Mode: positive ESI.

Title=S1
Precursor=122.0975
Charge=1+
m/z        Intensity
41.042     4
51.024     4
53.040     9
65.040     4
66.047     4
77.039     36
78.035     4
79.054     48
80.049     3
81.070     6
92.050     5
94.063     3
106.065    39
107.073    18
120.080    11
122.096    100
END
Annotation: Likely formula C8H11N ([M+H]+, ion C8H12N+). Likely class: Pyridines and derivatives. (p = 1.00). Observed at 9.9 min.
Assigned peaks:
  53.040 C4H5+ (C4H7N lost)
  65.040 C5H5+ (C3H7N lost)
  77.039 C6H5+ (C2H7N lost)
  78.035 C5H4N+ (C3H8 lost)
  79.054 C6H7+ (C2H5N lost)
  80.049 C5H6N+ (C3H6 lost)
  81.070 C6H9+ (C2H3N lost)
  92.050 C6H6N+ (C2H6 lost)
  106.065 C7H8N+ (CH4 lost)
  107.073 C7H9N+•
  122.096 C8H12N+ (precursor)
Chance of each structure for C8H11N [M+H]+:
  0.28 2,4,6-Trimethylpyridine, Cc1cc(C)nc(C)c1
  0.06 2,3,6-trimethylpyridine, Cc1ccc(C)c(C)n1
  0.04 2,3,5-Trimethylpyridine, Cc1cnc(C)c(C)c1
  0.62 other

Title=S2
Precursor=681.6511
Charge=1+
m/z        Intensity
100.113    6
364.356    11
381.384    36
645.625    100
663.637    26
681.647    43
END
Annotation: Likely formula C42H84N2O4 ([M+H]+, ion C42H85N2O4+). Likely class: Fatty Acyls. (p = 0.98). Observed at 9.9 min.
Assigned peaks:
  100.113 C6H14N+
  364.356 C24H46NO+
  381.384 C24H49N2O+
  645.625 C42H81N2O2+ (2 H2O lost)
  663.637 C42H83N2O3+ (H2O lost)
  681.647 C42H85N2O4+ (precursor)
Chance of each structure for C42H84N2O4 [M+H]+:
  0.46 CCCCCCC(O)CCCCCCCCCCC(=O)NCCCCCCNC(=O)CCCCCCCCCCC(O)CCCCCC
  0.05 CCCCCCCCC(O)CCCCCCCCC(=O)NCCCCCCNC(=O)CCCCCCCCC(O)CCCCCCCC
  0.49 other

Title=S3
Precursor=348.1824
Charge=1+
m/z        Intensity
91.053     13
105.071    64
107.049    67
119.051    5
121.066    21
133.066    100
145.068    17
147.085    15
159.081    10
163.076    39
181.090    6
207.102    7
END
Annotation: Likely formula C19H22O5 ([M+NH4]+, ion C19H26NO5+). (p = 0.74). Observed at 9.6 min.
Assigned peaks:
  91.053 C7H7+
  105.071 C8H9+
  107.049 C7H7O+
  121.066 C8H9O+
  133.066 C9H9O+
  159.081 C11H11O+
  163.076 C10H11O2+
  207.102 C12H15O3+
Chance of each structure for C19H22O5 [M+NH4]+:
  0.18 OCC(O)COc1ccc(Cc2ccc(OCC3CO3)cc2)cc1
  0.06 OCC(O)COc1ccccc1Cc1ccccc1OCC1CO1
  0.05 OCC(O)COc1ccccc1Cc1ccc(OCC2CO2)cc1
  0.71 other

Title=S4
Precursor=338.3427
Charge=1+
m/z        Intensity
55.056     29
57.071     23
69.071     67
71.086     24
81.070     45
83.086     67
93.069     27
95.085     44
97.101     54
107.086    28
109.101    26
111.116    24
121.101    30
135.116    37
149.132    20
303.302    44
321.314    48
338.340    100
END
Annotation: Ion formula C22H44NO+; adduct and structure open. Likely class: Fatty Acyls. (p = 1.00). Observed at 9.8 min.
Assigned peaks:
  69.071 C5H9+
  71.086 C5H11+
  81.070 C6H9+
  83.086 C6H11+
  93.069 C7H9+
  95.085 C7H11+
  97.101 C7H13+
  107.086 C8H11+
  109.101 C8H13+
  111.116 C8H15+
  121.101 C9H13+
  135.116 C10H15+
  149.132 C11H17+
  321.314 C22H41O+ (NH3 lost)
  338.340 C22H44NO+ (precursor)

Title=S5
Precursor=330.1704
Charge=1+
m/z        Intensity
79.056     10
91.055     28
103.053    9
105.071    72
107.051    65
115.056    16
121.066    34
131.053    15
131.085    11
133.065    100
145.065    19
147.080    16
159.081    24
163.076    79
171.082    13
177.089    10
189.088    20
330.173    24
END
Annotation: Formula C19H20O4, ion [M+NH4]+. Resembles 2,2`-{Methylenebis[(4,1-phenylene)oxymethylene]}bis(oxirane) (c1cc(OCC2CO2)ccc1Cc1ccc(OCC2CO2)cc1) but not peak for peak; possibly an isomer. Observed at 9.9 min.
Assigned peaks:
  91.055 C7H7+
  121.066 C8H9O+
  133.065 C9H9O+
  145.065 C10H9O+
  147.080 C10H11O+
  159.081 C11H11O+
  163.076 C10H11O2+
  171.082 C12H11O+
  330.173 C19H24NO4+ (precursor)

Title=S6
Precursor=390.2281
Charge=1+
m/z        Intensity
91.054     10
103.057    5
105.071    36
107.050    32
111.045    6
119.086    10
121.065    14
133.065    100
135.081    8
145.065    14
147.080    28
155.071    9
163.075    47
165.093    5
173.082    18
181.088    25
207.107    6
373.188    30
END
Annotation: Ion formula C22H32NO5+; adduct and structure open. (p = 0.99). Observed at 9.6 min.
Assigned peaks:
  91.054 C7H7+
  105.071 C8H9+
  107.050 C7H7O+
  111.045 C6H7O2+
  119.086 C9H11+
  121.065 C8H9O+
  133.065 C9H9O+
  135.081 C9H11O+
  145.065 C10H9O+
  147.080 C10H11O+
  155.071 C8H11O3+
  163.075 C10H11O2+
  173.082 C11H11NO+•
  181.088 C13H11N+•

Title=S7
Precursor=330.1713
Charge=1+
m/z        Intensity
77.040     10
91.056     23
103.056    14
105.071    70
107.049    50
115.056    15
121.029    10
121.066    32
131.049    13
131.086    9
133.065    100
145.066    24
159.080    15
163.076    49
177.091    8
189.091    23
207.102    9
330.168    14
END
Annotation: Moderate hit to 2,2`-{Methylenebis[(4,1-phenylene)oxymethylene]}bis(oxirane), c1cc(OCC2CO2)ccc1Cc1ccc(OCC2CO2)cc1; C19H20O4 as [M+NH4]+. The formula is firmer than the structure. Observed at 9.6 min.
Assigned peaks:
  77.040 C6H5+
  103.056 C8H7+
  107.049 C7H7O+
  121.066 C8H9O+
  133.065 C9H9O+
  159.080 C11H11O+
  163.076 C10H11O2+
  189.091 C12H13O2+
  330.168 C19H24NO4+ (precursor)

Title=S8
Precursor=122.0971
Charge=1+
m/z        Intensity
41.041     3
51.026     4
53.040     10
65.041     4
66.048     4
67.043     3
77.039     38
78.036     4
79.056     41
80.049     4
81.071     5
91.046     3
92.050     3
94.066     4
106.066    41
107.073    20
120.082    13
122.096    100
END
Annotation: Ion formula C8H12N+; adduct and structure open. (p = 1.00). Observed at 9.6 min.
Assigned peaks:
  53.040 C4H5+ (C4H7N lost)
  77.039 C6H5+ (C2H7N lost)
  80.049 C5H6N+ (C3H6 lost)
  81.071 C6H9+ (C2H3N lost)
  92.050 C6H6N+ (C2H6 lost)
  94.066 C6H8N+ (C2H4 lost)
  106.066 C7H8N+ (CH4 lost)
  107.073 C7H9N+•
  122.096 C8H12N+ (precursor)

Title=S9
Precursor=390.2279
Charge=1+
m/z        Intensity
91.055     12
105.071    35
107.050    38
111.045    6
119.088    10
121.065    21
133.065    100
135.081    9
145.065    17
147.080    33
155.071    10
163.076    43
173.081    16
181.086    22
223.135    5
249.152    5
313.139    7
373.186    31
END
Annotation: Ion formula C22H32NO5+; adduct and structure open. (p = 0.99). Observed at 9.7 min.
Assigned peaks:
  91.055 C7H7+
  105.071 C8H9+
  107.050 C7H7O+
  111.045 C6H7O2+
  121.065 C8H9O+
  133.065 C9H9O+
  135.081 C9H11O+
  145.065 C10H9O+
  147.080 C10H11O+
  155.071 C8H11O3+
  163.076 C10H11O2+
  173.081 C8H13O4+
  181.086 C10H13O3+

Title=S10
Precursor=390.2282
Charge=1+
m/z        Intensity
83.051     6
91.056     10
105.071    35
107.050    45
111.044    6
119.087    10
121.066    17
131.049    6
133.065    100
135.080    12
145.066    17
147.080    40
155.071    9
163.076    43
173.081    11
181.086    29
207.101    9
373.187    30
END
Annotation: Ion formula C22H32NO5+; adduct and structure open. (p = 0.99). Observed at 9.6 min.
Assigned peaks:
  105.071 C8H9+
  107.050 C7H7O+
  111.044 C6H7O2+
  131.049 C9H7O+
  133.065 C9H9O+
  135.080 C9H11O+
  145.066 C10H9O+
  147.080 C10H11O+
  155.071 C8H11O3+
  163.076 C10H11O2+
  173.081 C8H13O4+
  181.086 C10H13O3+
  207.101 C12H15O3+

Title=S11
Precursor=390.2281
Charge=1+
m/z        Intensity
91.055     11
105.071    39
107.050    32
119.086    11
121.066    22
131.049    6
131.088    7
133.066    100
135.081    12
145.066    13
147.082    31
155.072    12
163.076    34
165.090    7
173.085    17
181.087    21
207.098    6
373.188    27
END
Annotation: Ion formula C22H32NO5+; adduct and structure open. (p = 0.99). Observed at 9.6 min.
Assigned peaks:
  91.055 C7H7+
  105.071 C8H9+
  107.050 C7H7O+
  119.086 C9H11+
  121.066 C8H9O+
  131.049 C9H7O+
  133.066 C9H9O+
  135.081 C9H11O+
  145.066 C10H9O+
  147.082 C10H11O+
  155.072 C8H11O3+
  163.076 C10H11O2+
  165.090 C10H13O2+
  173.085 C11H11NO+•
  181.087 C10H13O3+

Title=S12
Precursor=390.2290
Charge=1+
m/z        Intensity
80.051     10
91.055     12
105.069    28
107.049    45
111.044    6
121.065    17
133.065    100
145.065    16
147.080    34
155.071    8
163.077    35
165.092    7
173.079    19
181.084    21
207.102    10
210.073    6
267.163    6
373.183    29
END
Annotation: Ion formula C22H32NO5+; adduct and structure open. (p = 0.99). Observed at 9.5 min.
Assigned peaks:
  91.055 C7H7+
  105.069 C8H9+
  107.049 C7H7O+
  111.044 C6H7O2+
  121.065 C8H9O+
  133.065 C9H9O+
  145.065 C10H9O+
  147.080 C10H11O+
  155.071 C8H11O3+
  163.077 C10H11O2+
  165.092 C10H13O2+
  207.102 C12H15O3+

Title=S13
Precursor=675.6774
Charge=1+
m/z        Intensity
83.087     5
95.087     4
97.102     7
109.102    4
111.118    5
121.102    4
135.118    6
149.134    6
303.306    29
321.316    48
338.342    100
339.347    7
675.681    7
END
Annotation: Ion formula C44H87N2O2+; adduct and structure open. (p = 1.00). Observed at 9.8 min.
Assigned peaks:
  83.087 C6H11+
  95.087 C7H11+
  97.102 C7H13+
  109.102 C8H13+
  111.118 C8H15+
  121.102 C9H13+
  135.118 C10H15+
  149.134 C11H17+
  303.306 C22H39+
  321.316 C22H41O+
  338.342 C22H44NO+
  675.681 C44H87N2O2+ (precursor)

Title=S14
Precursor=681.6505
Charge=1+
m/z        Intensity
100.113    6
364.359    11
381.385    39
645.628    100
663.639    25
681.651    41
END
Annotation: Ion formula C42H85N2O4+; adduct and structure open. (p = 0.98). Observed at 9.2 min.
Assigned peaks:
  100.113 C6H14N+
  364.359 C24H46NO+
  381.385 C24H49N2O+
  645.628 C42H81N2O2+ (2 H2O lost)
  663.639 C42H83N2O3+ (H2O lost)
  681.651 C42H85N2O4+ (precursor)

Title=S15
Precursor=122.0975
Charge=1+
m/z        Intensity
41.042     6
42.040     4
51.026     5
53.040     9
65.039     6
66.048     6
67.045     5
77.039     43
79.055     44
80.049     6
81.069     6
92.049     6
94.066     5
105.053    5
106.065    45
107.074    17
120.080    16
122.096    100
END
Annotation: Ion formula C8H12N+; adduct and structure open. (p = 1.00). Observed at 9.6 min.
Assigned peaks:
  65.039 C5H5+ (C3H7N lost)
  77.039 C6H5+ (C2H7N lost)
  79.055 C6H7+ (C2H5N lost)
  80.049 C5H6N+ (C3H6 lost)
  81.069 C6H9+ (C2H3N lost)
  92.049 C6H6N+ (C2H6 lost)
  94.066 C6H8N+ (C2H4 lost)
  106.065 C7H8N+ (CH4 lost)
  107.074 C7H9N+•
  122.096 C8H12N+ (precursor)

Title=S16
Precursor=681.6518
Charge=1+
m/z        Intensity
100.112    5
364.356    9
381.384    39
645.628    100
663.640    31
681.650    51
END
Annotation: Likely formula C42H84N2O4 ([M+H]+, ion C42H85N2O4+). Likely class: Fatty Acyls. (p = 0.98). Observed at 9.6 min.
Assigned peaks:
  100.112 C6H14N+
  364.356 C24H46NO+
  381.384 C24H49N2O+
  645.628 C42H81N2O2+ (2 H2O lost)
  663.640 C42H83N2O3+ (H2O lost)
  681.650 C42H85N2O4+ (precursor)
Chance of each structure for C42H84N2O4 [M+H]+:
  0.46 CCCCCCC(O)CCCCCCCCCCC(=O)NCCCCCCNC(=O)CCCCCCCCCCC(O)CCCCCC
  0.05 CCCCCCCCC(O)CCCCCCCCC(=O)NCCCCCCNC(=O)CCCCCCCCC(O)CCCCCCCC
  0.49 other

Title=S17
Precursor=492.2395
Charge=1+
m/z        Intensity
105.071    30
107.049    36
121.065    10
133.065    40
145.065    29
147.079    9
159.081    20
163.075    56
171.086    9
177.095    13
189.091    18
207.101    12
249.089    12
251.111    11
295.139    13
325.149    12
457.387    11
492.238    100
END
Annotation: Likely formula C29H30O6 ([M+NH4]+, ion C29H34NO6+). (p = 0.94). Observed at 9.6 min.
Assigned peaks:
  105.071 C8H9+
  107.049 C7H7O+
  121.065 C8H9O+
  133.065 C9H9O+
  145.065 C10H9O+
  159.081 C11H11O+
  163.075 C10H11O2+
  189.091 C12H13O2+
  207.101 C12H15O3+
  492.238 C29H34NO6+ (precursor)
Chance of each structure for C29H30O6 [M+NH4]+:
  0.12 CC(c1ccc(OCC2CO2)cc1)(c1ccc(OCC2CO2)cc1)c1ccc(OCC2CO2)cc1
  0.05 c1cc(OCC2CO2)ccc1Cc1ccc(OCC2CO2)c(Cc2ccc(OCC3CO3)cc2)c1
  0.83 other

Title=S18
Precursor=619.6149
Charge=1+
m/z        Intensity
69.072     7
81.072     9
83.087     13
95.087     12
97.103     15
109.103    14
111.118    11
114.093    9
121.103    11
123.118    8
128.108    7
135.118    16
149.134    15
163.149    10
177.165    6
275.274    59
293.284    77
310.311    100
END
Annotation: Ion formula C40H79N2O2+; adduct and structure open. (p = 0.93). Observed at 9.4 min.
Assigned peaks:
  111.118 C8H15+
  128.108 C7H14NO+
  163.149 C12H19+
  177.165 C13H21+
  275.274 C20H35+
  293.284 C20H37O+
  310.311 C20H40NO+

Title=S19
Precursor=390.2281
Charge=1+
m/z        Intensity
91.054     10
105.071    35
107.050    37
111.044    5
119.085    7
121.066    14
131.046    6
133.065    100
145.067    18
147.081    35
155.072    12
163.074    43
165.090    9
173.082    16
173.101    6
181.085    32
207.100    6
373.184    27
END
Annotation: Ion formula C22H32NO5+; adduct and structure open. (p = 0.99). Observed at 9.2 min.
Assigned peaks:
  91.054 C7H7+
  107.050 C7H7O+
  111.044 C6H7O2+
  119.085 C9H11+
  121.066 C8H9O+
  133.065 C9H9O+
  147.081 C10H11O+
  155.072 C11H9N+•
  173.082 C8H13O4+
  181.085 C10H13O3+

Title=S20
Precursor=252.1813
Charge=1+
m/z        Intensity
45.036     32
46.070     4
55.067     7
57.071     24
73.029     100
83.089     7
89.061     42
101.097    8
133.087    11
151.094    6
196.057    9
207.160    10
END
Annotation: Ion formula C11H26NO5+; adduct and structure open. This ion alone may not settle the call. (p = 0.95). Observed at 9.6 min.
Assigned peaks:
  73.029 C3H5O2+
  101.097 C6H13O+
  133.087 C6H13O3+
  207.160 C10H23O4+ (CH3NO lost)

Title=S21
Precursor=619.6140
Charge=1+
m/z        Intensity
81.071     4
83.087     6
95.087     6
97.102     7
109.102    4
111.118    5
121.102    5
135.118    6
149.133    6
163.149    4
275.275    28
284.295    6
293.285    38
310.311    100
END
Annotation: Ion formula C40H79N2O2+; adduct and structure open. (p = 0.93). Observed at 9.3 min.
Assigned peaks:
  95.087 C7H11+
  97.102 C7H13+
  109.102 C8H13+
  111.118 C8H15+
  121.102 C9H13+
  135.118 C10H15+
  149.133 C11H17+
  163.149 C12H19+
  275.275 C20H35+
  284.295 C18H38NO+
  293.285 C20H37O+
  310.311 C20H40NO+

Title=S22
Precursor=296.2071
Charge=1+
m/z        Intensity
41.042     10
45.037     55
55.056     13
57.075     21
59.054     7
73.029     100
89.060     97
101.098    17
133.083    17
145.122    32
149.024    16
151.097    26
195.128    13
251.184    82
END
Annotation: Likely formula C13H26O6 ([M+NH4]+, ion C13H30NO6+). (p = 0.90). Observed at 9.9 min.
Assigned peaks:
  73.029 C3H5O2+
  89.060 C4H9O2+
  145.122 C8H17O2+
  151.097 C6H15O4+
  251.184 C12H27O5+ (CH3NO lost)
Chance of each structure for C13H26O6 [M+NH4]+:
  0.22 CCCCOCCOCCOCCOCCOC=O (in silico)
  0.78 other

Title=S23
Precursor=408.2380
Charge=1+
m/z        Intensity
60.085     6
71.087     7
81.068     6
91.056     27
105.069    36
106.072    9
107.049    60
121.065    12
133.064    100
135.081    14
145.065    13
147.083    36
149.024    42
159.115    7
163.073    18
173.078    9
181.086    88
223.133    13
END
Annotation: Likely formula C22H30O6 ([M+NH4]+, ion C22H34NO6+). (p = 0.98). Observed at 9.6 min.
Assigned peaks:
  105.069 C8H9+
  107.049 C7H7O+
  121.065 C8H9O+
  133.064 C9H9O+
  135.081 C9H11O+
  145.065 C10H9O+
  149.024 C8H5O3+
  181.086 C10H13O3+
  223.133 C13H19O3+

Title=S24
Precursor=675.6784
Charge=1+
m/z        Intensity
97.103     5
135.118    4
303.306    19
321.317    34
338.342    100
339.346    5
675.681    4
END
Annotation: Ion formula C44H87N2O2+; adduct and structure open. Likely class: Fatty Acyls. (p = 1.00). Observed at 9.8 min.
Assigned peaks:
  135.118 C10H15+
  303.306 C22H39+
  321.317 C22H41O+
  338.342 C22H44NO+
  675.681 C44H87N2O2+ (precursor)

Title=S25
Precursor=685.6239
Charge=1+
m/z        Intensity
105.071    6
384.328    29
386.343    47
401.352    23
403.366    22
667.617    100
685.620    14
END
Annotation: Likely formula C44H80N2O3 ([M+H]+, ion C44H81N2O3+). Likely class: Fatty Acyls. (p = 0.88). Observed at 9.9 min.
Assigned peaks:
  105.071 C8H9+
  384.328 C26H42NO+
  386.343 C26H44NO+
  401.352 C26H45N2O+
  403.366 C26H47N2O+
  667.617 C44H79N2O2+ (H2O lost)
  685.620 C44H81N2O3+ (precursor)
Chance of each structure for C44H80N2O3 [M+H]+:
  0.16 CCCCCCCCCCCCCCCCCC(=O)NCc1cccc(CNC(=O)CCCCCCCCCCC(O)CCCCCC)c1
  0.03 CCCCCCCCCCCCCCCCCC(=O)NCc1cccc(CNC(=O)CCCCCCCCCCCCCCCCCO)c1 (in silico)
  0.81 other

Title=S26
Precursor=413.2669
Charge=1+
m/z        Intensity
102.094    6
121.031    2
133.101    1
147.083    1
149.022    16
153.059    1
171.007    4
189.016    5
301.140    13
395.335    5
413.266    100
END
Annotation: Likely formula C24H38O4 ([M+Na]+, ion C24H38NaO4+). Likely class: Benzene and substituted derivatives. (p = 0.95). Observed at 9.3 min.
Assigned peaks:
  133.101 C10H13+
  149.022 C6H6NaO3+
  189.016 C8H6NaO4+
  301.140 C16H22NaO4+
  413.266 C24H38NaO4+ (precursor)
Chance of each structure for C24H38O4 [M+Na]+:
  0.30 Dioctyl Phthalate, CCCCCCCCOC(=O)c1ccccc1C(=O)OCCCCCCCC
  0.06 CCCCCCC(C)OC(=O)c1ccccc1C(=O)OC(C)CCCCCC
  0.04 Diisooctyl phthalate, CC(C)CCCCCOC(=O)c1ccccc1C(=O)OCCCCCC(C)C
  0.60 other

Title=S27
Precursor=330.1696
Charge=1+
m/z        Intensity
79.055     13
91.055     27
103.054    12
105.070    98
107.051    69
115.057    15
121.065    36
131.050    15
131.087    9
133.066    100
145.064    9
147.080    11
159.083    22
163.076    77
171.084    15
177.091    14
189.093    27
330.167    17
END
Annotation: [M+NH4]+ of C19H20O4. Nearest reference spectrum 2,2`-{Methylenebis[(4,1-phenylene)oxymethylene]}bis(oxirane), c1cc(OCC2CO2)ccc1Cc1ccc(OCC2CO2)cc1; the fit is partial, so an isomer is as likely. Observed at 9.5 min.
Assigned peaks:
  79.055 C6H7+
  91.055 C7H7+
  103.054 C8H7+
  121.065 C8H9O+
  133.066 C9H9O+
  145.064 C10H9O+
  147.080 C10H11O+
  163.076 C10H11O2+
  330.167 C19H24NO4+ (precursor)

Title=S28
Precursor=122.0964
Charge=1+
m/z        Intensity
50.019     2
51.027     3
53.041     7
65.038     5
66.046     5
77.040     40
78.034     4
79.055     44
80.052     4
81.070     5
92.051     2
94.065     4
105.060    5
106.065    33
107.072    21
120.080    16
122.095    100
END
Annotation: Likely formula C8H11N ([M+H]+, ion C8H12N+). Likely class: Pyridines and derivatives. (p = 0.99). Observed at 9.6 min.
Assigned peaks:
  65.038 C5H5+ (C3H7N lost)
  77.040 C6H5+ (C2H7N lost)
  78.034 C5H4N+ (C3H8 lost)
  79.055 C6H7+ (C2H5N lost)
  81.070 C6H9+ (C2H3N lost)
  94.065 C6H8N+ (C2H4 lost)
  106.065 C7H8N+ (CH4 lost)
  107.072 C7H9N+•
  122.095 C8H12N+ (precursor)
Chance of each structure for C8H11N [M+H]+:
  0.28 2,4,6-Trimethylpyridine, Cc1cc(C)nc(C)c1
  0.06 2,3,6-trimethylpyridine, Cc1ccc(C)c(C)n1
  0.04 2,3,5-Trimethylpyridine, Cc1cnc(C)c(C)c1
  0.62 other

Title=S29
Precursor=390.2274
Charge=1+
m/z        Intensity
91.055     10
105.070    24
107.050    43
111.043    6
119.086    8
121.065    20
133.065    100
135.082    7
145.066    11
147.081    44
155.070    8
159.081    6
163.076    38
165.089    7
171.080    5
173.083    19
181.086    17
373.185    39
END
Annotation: Ion formula C22H32NO5+; adduct and structure open. (p = 0.99). Observed at 9.9 min.
Assigned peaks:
  91.055 C7H7+
  105.070 C8H9+
  107.050 C7H7O+
  111.043 C6H7O2+
  119.086 C9H11+
  121.065 C8H9O+
  133.065 C9H9O+
  145.066 C10H9O+
  147.081 C10H11O+
  155.070 C8H11O3+
  159.081 C11H11O+
  163.076 C10H11O2+
  171.080 C12H11O+
  173.083 C11H11NO+•
  181.086 C10H13O3+

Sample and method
Instrument: TripleTOF 5600
Method: positive mode, TripleTOF 5600
Run type: pooled QC
Dataset: Nitrogen deposition soil samples
Tags: untargeted soil metabolomics
